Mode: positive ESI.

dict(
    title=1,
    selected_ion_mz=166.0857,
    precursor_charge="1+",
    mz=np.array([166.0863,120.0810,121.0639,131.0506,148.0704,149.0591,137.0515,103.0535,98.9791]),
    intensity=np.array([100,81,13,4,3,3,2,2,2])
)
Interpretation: Best structure, with high confidence: Phenylalanine, NC(Cc1ccccc1)C(=O)O (C9H11NO2, [M+H]+). Eluted at 1.1 min.
Assigned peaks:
  166.0863 C9H12NO2+ (precursor)
  131.0506 C9H7O+ (H2O + NH3 lost)
  121.0639 C8H9O+ (CH3NO lost)
  120.0810 C8H10N+ phenylalanine immonium
Ranked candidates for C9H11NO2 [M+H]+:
  Phenylalanine, NC(Cc1ccccc1)C(=O)O: 0.91
  something else: 0.09

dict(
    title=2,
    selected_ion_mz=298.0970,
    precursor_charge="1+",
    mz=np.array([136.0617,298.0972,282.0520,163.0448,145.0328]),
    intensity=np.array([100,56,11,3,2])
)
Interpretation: Best structure, with high confidence: 5'-methylthioadenosine, CSCC1OC(n2cnc3c(N)ncnc32)C(O)C1O (C11H15N5O3S, [M+H]+). Eluted at 10.1 min.
Assigned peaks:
  298.0972 C11H16N5O3S+ (precursor)
  136.0617 C5H6N5+ protonated adenine
Ranked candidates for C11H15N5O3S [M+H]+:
  5'-methylthioadenosine, CSCC1OC(n2cnc3c(N)ncnc32)C(O)C1O: 0.95
  something else: 0.05

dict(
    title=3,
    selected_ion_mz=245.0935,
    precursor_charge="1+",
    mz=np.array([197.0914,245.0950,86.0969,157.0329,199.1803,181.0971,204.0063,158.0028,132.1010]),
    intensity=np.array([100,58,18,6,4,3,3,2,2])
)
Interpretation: Ion C10H17N2O3S+, likely [M+H]+ of C10H16N2O3S; structure open. Eluted at 10.2 min.
Assigned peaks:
  245.0950 C10H17N2O3S+ (precursor)
  197.0914 C9H13N2O3+ (CH4S lost)
  157.0329 C7H9O2S+ (C3H8N2O lost)
  86.0969 C5H12N+
Ranked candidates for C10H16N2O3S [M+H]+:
  CSCCC1NC(=O)C2CC(O)CN2C1=O: 0.43
  CSCCC1N=C(O)C2CCC(O)N2C1=O (in silico): 0.06
  CSCCC1NC(=O)C2C(O)CCN2C1=O (in silico): 0.03
  something else: 0.48

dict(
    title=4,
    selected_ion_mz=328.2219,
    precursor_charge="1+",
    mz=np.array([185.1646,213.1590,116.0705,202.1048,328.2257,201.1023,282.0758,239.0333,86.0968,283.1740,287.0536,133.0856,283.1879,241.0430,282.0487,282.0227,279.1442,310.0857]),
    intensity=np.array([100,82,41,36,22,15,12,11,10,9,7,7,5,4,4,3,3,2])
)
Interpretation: Ion C16H30N3O4+, likely [M+H]+ of C16H29N3O4; structure open. Eluted at 10.8 min.
Assigned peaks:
  328.2257 C16H30N3O4+ (precursor)
  213.1590 C11H21N2O2+
  185.1646 C10H21N2O+
  116.0705 C5H10NO2+
  86.0968 C5H12N+

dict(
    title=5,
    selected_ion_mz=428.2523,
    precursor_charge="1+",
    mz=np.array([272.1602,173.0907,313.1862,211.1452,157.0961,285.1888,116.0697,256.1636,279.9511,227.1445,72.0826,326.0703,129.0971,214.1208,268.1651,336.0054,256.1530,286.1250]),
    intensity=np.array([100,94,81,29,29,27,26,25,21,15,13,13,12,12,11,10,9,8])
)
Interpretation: Ion C19H34N5O6+, likely [M+H]+ of C19H33N5O6; structure open. Class: Polypeptides. Eluted at 10.9 min.
Assigned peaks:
  313.1862 C14H25N4O4+
  272.1602 C12H22N3O4+
  268.1651 C13H22N3O3+
  227.1445 C16H19O+
  211.1452 C11H19N2O2+
  157.0961 C7H13N2O2+
  116.0697 C5H10NO2+
Ranked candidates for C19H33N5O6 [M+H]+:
  CC(C)C(N)C(=O)NCC(=O)NC(C(=O)NCC(=O)N1CCCC1C(=O)O)C(C)C (in silico): 0.10
  something else: 0.90

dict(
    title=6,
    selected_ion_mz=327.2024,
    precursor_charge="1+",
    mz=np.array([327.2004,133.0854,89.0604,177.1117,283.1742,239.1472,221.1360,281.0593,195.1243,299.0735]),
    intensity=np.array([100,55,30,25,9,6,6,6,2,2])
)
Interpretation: Ion formula C14H31O8+; adduct and structure open. Class: Organooxygen compounds. Eluted at 11.4 min.
Assigned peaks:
  327.2004 C14H31O8+ (precursor)
  283.1742 C12H27O7+ (C2H4O lost)
  239.1472 C10H23O6+ (C4H8O2 lost)
  177.1117 C8H17O4+
  133.0854 C6H13O3+
  89.0604 C4H9O2+

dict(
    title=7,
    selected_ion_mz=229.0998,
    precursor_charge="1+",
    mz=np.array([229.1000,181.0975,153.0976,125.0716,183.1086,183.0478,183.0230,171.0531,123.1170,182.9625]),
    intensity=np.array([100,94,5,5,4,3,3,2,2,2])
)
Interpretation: Ion C10H17N2O2S+, likely [M+H]+ of C10H16N2O2S; structure open. Class: Carboxylic acids and derivatives. Eluted at 11.5 min.
Assigned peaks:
  229.1000 C10H17N2O2S+ (precursor)
  181.0975 C9H13N2O2+ (CH4S lost)
  125.0716 C6H9N2O+
Ranked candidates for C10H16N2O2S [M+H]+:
  cyclo(methionylpropyl), CSCCC1NC(=O)C2CCCN2C1=O: 0.47
  something else: 0.53

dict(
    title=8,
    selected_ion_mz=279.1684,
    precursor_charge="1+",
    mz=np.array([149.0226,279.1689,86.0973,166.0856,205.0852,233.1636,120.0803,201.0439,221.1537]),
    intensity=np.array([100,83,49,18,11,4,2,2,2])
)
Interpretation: Ion C15H23N2O3+, likely [M+H]+ of C15H22N2O3; structure open. Class: Carboxylic acids and derivatives. Eluted at 11.9 min.
Assigned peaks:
  279.1689 C15H23N2O3+ (precursor)
  233.1636 C14H21N2O+ (CH2O2 lost)
  205.0852 C12H13O3+ (C3H10N2 lost)
  166.0856 C9H12NO2+
  149.0226 C8H5O3+
  86.0973 C5H12N+
Ranked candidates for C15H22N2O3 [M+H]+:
  H-Ile-Phe, CCC(C)C(N)C(=O)NC(Cc1ccccc1)C(=O)O: 0.17
  H-Leu-Phe-OH, CC(C)CC(N)C(=O)NC(Cc1ccccc1)C(=O)O: 0.06
  something else: 0.77

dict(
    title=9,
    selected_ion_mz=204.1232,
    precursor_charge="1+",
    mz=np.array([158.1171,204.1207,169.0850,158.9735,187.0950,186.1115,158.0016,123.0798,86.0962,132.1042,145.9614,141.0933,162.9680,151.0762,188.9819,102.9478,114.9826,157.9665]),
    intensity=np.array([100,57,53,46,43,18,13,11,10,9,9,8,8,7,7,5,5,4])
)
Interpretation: Ion formula C9H18NO4+; adduct and structure open. Eluted at 12.2 min.
Assigned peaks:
  204.1207 C9H18NO4+ (precursor)
  187.0950 C9H15O4+ (NH3 lost)
  186.1115 C9H16NO3+ (H2O lost)
  169.0850 C9H13O3+ (H2O + NH3 lost)
  158.1171 C8H16NO2+ (CH2O2 lost)
  151.0762 C9H11O2+ (2 H2O + NH3 lost)
  123.0798 C8H11O+ (CH7NO3 lost)
  86.0962 C5H12N+

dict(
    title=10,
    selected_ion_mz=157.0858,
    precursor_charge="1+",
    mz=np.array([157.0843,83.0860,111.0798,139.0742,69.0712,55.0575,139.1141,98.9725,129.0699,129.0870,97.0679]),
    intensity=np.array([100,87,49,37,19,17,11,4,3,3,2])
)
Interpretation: Ion formula C8H13O3+; adduct and structure open. Eluted at 12.4 min.
Assigned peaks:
  157.0843 C8H13O3+ (precursor)
  139.0742 C8H11O2+ (H2O lost)
  111.0798 C7H11O+ (CH2O2 lost)
  83.0860 C6H11+ (C2H2O3 lost)
  69.0712 C5H9+ (C3H4O3 lost)

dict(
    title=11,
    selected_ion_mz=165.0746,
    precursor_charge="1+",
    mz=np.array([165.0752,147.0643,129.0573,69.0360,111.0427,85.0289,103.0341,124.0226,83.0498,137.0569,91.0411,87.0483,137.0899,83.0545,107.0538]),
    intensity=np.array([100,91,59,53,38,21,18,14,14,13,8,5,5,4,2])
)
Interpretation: The ion is best explained as C6H13O5+. Eluted at 12.6 min.
Assigned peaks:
  165.0752 C6H13O5+ (precursor)
  147.0643 C6H11O4+ (H2O lost)
  111.0427 C6H7O2+ (3 H2O lost)
  85.0289 C4H5O2+ (C2H8O3 lost)
  83.0498 C5H7O+ (CH6O4 lost)

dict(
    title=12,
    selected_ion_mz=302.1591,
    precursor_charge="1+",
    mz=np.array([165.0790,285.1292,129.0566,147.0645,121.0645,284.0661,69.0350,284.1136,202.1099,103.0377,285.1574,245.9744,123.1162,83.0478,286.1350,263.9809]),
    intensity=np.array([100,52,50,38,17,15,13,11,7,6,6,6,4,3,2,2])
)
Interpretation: Ion formula C14H24NO6+; adduct and structure open. Eluted at 12.6 min.
Assigned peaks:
  147.0645 C6H11O4+
  123.1162 C9H15+
  121.0645 C8H9O+
  103.0377 C4H7O3+
  69.0350 C4H5O+

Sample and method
Instrument: TripleTOF 5600
Sample metadata: material: culture medium; treatment: 5.13 M NaCl; run type: medium control; method: TripleTOF 5600+ positive, Phenyl-Hexyl nanoLC
Project: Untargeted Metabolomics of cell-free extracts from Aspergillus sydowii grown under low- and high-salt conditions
Tags: untargeted metabolomics, exometabolome, aspergillus
Repository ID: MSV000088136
